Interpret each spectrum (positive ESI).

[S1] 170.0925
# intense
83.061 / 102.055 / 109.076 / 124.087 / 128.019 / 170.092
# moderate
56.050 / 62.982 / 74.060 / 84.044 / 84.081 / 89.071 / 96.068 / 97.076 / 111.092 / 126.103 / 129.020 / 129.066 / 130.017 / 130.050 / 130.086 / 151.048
Ion formula C7H12N3O2+; adduct and structure open. Class: Carboxylic acids and derivatives. RT 0.2 min.
Annotated peaks: m/z 56.050 C3H6N+ (C4H6N2O2 lost); m/z 74.060 C3H8NO+ (C4H4N2O lost); m/z 83.061 C4H7N2+ (C3H5NO2 lost); m/z 84.044 C4H6NO+ (C3H6N2O lost); m/z 84.081 C5H10N+ (C2H2N2O2 lost); m/z 89.071 C3H9N2O+ (C4H3NO lost); m/z 97.076 C5H9N2+ (C2H3NO2 lost); m/z 102.055 C4H8NO2+ (C3H4N2 lost); m/z 109.076 C6H9N2+ (CH3NO2 lost); m/z 111.092 C6H11N2+ (CHNO2 lost); m/z 124.087 C6H10N3+ (CH2O2 lost); m/z 126.103 C6H12N3+ (CO2 lost); m/z 129.066 C5H9N2O2+ (C2H3N lost); m/z 130.086 C6H12NO2+ (CN2 lost); m/z 170.092 C7H12N3O2+ (precursor)

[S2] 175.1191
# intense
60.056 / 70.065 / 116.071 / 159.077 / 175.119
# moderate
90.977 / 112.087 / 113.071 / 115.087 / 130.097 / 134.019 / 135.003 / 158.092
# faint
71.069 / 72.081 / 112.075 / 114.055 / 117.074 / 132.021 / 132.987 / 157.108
C6H14N4O2, [M+H]+: Arginine or an isomer (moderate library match). N=C(N)NCCCC(N)C(=O)O. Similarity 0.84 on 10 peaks. RT 0.3 min.
Annotated peaks: m/z 70.065 C4H8N+ (C2H7N3O2 lost); m/z 72.081 C4H10N+ (C2H5N3O2 lost); m/z 112.087 C5H10N3+ (CH5NO2 lost); m/z 113.071 C5H9N2O+ (CH6N2O lost); m/z 115.087 C5H11N2O+ (CH4N2O lost); m/z 116.071 C5H10NO2+ (CH5N3 lost); m/z 130.097 C5H12N3O+ (CH3NO lost); m/z 157.108 C6H13N4O+ (H2O lost); m/z 158.092 C6H12N3O2+ (NH3 lost); m/z 175.119 C6H15N4O2+ (precursor)

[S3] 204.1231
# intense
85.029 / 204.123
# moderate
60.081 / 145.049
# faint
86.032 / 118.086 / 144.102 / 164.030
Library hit: Acetylcarnitine; C9H18NO4; [M]+; CC(=O)OC(CC(=O)O)C[N+](C)(C)C. Lipid shorthand: CAR 2:0. Regioisomers cannot be ruled out by MS2. (Lipids and lipid-like molecules / Fatty Acyls). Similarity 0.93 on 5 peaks. RT 0.3 min.
Annotated peaks: m/z 60.081 C3H10N+ protonated trimethylamine; m/z 85.029 C4H5O2+ acylcarnitine marker; m/z 144.102 C7H14NO2+ (C2H4O2 lost); m/z 145.049 C6H9O4+ (piece *CC(CC(=O)O)OC(C)=O); m/z 204.123 C9H18NO4+ (precursor)

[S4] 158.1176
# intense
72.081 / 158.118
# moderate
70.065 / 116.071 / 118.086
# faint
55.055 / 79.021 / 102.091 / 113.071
Tentative composition C8H16NO2+. RT 0.3 min.
Annotated peaks: m/z 70.065 C4H8N+ (C4H8O2 lost); m/z 72.081 C4H10N+ (C4H6O2 lost); m/z 116.071 C5H10NO2+ (C3H6 lost); m/z 118.086 C5H12NO2+ (C3H4 lost); m/z 158.118 C8H16NO2+ (precursor)

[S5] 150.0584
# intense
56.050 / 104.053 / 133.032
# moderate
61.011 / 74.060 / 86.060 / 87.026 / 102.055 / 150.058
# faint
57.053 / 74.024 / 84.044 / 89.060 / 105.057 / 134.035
Level 2: Methionine | C5H11NO2S | [M+H]+ | CSCCC(N)C(=O)O. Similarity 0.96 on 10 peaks. RT 0.3 min.
Annotated peaks: m/z 56.050 C3H6N+ (C2H6O2S lost); m/z 61.011 C2H5S+ (C3H7NO2 lost); m/z 74.024 C2H4NO2+ (C3H8S lost); m/z 74.060 C3H8NO+ (C2H4OS lost); m/z 84.044 C4H6NO+ (CH6OS lost); m/z 87.026 C4H7S+ (CH5NO2 lost); m/z 102.055 C4H8NO2+ (CH4S lost); m/z 104.053 C4H10NS+ (CH2O2 lost); m/z 133.032 C5H9O2S+ (NH3 lost); m/z 150.058 C5H12NO2S+ (precursor)

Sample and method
Organism: Rattus norvegicus
MS platform: Q Exactive
Preparation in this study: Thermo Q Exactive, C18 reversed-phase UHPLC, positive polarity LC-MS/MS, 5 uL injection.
Method: C18 RP-UHPLC, Q Exactive, positive mode
Material: plasma
